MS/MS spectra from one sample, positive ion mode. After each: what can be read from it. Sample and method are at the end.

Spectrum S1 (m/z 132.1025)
132.1022:100 "C6H14NO2+ (precursor)",86.0970:88 "C5H12N+ loss of CH2O2",87.1013:5,115.0760:3,104.0116:3,78.9999:3,86.0330:3
Call: Likely formula C6H13NO2 ([M+H]+, ion C6H14NO2+). tR 0.4 min.
Possible structures for C6H13NO2 [M+H]+ (probability): Leucine, CC(C)CC(N)C(=O)O, p=28%; Isoleucine, CCC(C)C(N)C(=O)O, p=4%; something else, p=68%

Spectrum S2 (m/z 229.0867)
229.0875:100 "C14H13O3+ (precursor)",175.0410:11 "C10H7O3+ loss of C4H6",214.0643:7,213.0561:4 "C13H9O3+ loss of CH4",187.0401:3 "C11H7O3+ loss of C3H6",159.0443:3 "C10H7O2+ loss of C4H6O",142.0864:3,211.0758:2 "C14H11O2+ loss of H2O",201.0597:2,185.0607:2 "C12H9O2+ loss of C2H4O",186.0649:1,169.0625:1,183.0835:1,215.0630:1,131.0493:1 "C9H7O+ loss of C5H6O2",159.9736:1,201.0895:1,189.0486:1,155.0824:1,197.0653:1,173.0979:1 "C12H13O+ loss of C2O2",202.0631:1
Call: Likely formula C14H12O3 ([M+H]+, ion C14H13O3+). tR 0.5 min.
Possible structures for C14H12O3 [M+H]+ (probability): Seselin, CC1(C)C=Cc2c(ccc3ccc(=O)oc23)O1, p=19%; Xanthyletin, CC1(C)C=Cc2cc3ccc(=O)oc3cc2O1, p=11%; something else, p=70%

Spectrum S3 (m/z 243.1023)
243.1040:100 "C15H15O3+ (precursor)",189.0568:74 "C11H9O3+ loss of C4H6",131.0508:46 "C9H7O+",147.0451:22 "C9H7O2+ loss of C6H8O",187.0367:22,201.0556:20 "C12H9O3+ loss of C3H6",159.0439:15 "C10H7O2+ loss of C5H8O",188.0418:15,184.0873:12,128.0674:11,219.0680:11,195.0613:10,106.1088:10,225.0529:9,197.0528:9,179.0261:8,131.0824:8,183.0855:8,141.0727:7,177.0394:7,177.0576:7,216.0791:7
Call: Composition C15H15O3+; not identified further. Class: Coumarins and derivatives. tR 1.1 min.
Possible structures (probability): Auraptenol, C=C(C)C(O)Cc1c(OC)ccc2ccc(=O)oc12 as [M+H-H2O]+, p=14%; Meranzin, COc1ccc2ccc(=O)oc2c1CC(O)C(C)(C)O as [M+H-2H2O]+, p=10%; 2-(2-methylprop-1-enyl)-2,3-dihydrofuro[3,2-g]chromen-7-one, CC(C)=CC1Cc2cc3ccc(=O)oc3cc2O1 as [M+H]+, p=4%; something else, p=72%

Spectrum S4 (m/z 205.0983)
188.0716:100 "C11H10NO2+ loss of NH3",205.0983:30 "C11H13N2O2+ (precursor)",146.0606:22 "C9H8NO+ loss of C2H5NO",189.0747:11,118.0661:7 "C8H8N+ loss of C3H5NO2",144.0812:6 "C10H10N+ loss of CH3NO2",159.0921:4 "C10H11N2+ loss of CH2O2",170.0612:3 "C11H8NO+ loss of H2O + NH3",132.0817:3 "C9H10N+ loss of C2H3NO2"
Call: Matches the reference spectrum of Tryptophan. Formula C11H12N2O2, ion [M+H]+, structure NC(Cc1c[nH]c2ccccc12)C(=O)O. The spectrum does not separate it from O=C(O)CNCc1c[nH]c2ccccc12. Class: Indoles and derivatives. tR 1.4 min.

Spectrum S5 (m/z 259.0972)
259.0963:100 "C15H15O4+ (precursor)",229.0505:16 "C13H9O4+ loss of C2H6",205.0520:7 "C11H9O4+ loss of C4H6",227.0733:6 "C14H11O3+ loss of CH4O",243.1027:4,201.0539:3,217.0498:3 "C12H9O4+ loss of C3H6",202.0271:3,189.0572:3 "C11H9O3+ loss of C4H6O",241.0618:3,257.1867:2,244.0809:2,230.0529:2,177.0561:2 "C10H9O3+ loss of C5H6O",213.0488:1,226.0678:1,231.0996:1,216.9355:1,145.0979:1,211.1837:1,217.0863:1 "C13H13O3+ loss of C2H2O",253.9491:1
Call: Composition C15H15O4+; not identified further. tR 1.5 min.

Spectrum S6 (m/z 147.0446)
147.0446:100 "C9H7O2+ (precursor)",119.0494:23 "C8H7O+ loss of CO",91.0543:5 "C7H7+ loss of C2O2",78.9955:1,83.0859:1,133.9819:1
Call: Composition C9H7O2+; not identified further. tR 1.6 min.

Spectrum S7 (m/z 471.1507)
163.0401:100 "C9H7O3+",325.0943:58 "C15H17O8+",326.0975:11,129.0541:8 "C6H9O3+",163.0752:6 "C10H11O2+",85.0287:5 "C4H5O2+",273.0736:5,164.0464:5,131.0492:5 "C9H7O+"
Call: Likely formula C21H26O12 ([M+H]+, ion C21H27O12+). tR 1.6 min.
Possible structures for C21H26O12 [M+H]+ (probability): CC1OC(OCC2OC(Oc3ccc4ccc(=O)oc4c3)C(O)C(O)C2O)C(O)C(O)C1O, p=43%; CC1OC(OC2C(Oc3ccc4ccc(=O)oc4c3)OC(CO)C(O)C2O)C(O)C(O)C1O, p=6%; something else, p=51%

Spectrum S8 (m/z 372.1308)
124.0398:100 "C6H6NO2+",268.0828:86 "C12H14NO6+",372.1298:79 "C16H22NO9+ (precursor)",250.0722:59 "C12H12NO5+",106.0292:50 "C6H4NO+",147.0472:28,286.0960:17 "C12H16NO7+ loss of C4H6O2",125.0428:14,269.0895:12 "C9H17O9+",193.0490:11 "C10H9O4+",327.1672:11,109.0290:9 "C6H5O2+",127.0393:9 "C6H7O3+",251.0721:9,270.0933:7,99.0449:7 "C5H7O2+",81.0339:6 "C5H5O+",232.0601:6,166.0496:6 "C8H8NO3+",105.0333:6 "C7H5O+",191.0745:5,271.1000:5
Call: Likely formula C16H21NO9 ([M+H]+, ion C16H22NO9+). tR 1.7 min.
Possible structures for C16H21NO9 [M+H]+ (probability): CC(C)(OC1OC(COC(=O)c2cccnc2)C(O)C(O)C1O)C(=O)O (in silico), p=13%; something else, p=87%

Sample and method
Source: Citrus sinensis
Acquired on: maXis 4G
Preparation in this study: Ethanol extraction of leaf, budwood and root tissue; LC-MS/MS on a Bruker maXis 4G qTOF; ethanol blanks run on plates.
Material: Roots
Disease rating: 1.5
Setting: orchard grove
Health: Survivor
Genotype: rootstock Sour Orange
Extract: ethanol
Strain: Parson Brown scion
Project: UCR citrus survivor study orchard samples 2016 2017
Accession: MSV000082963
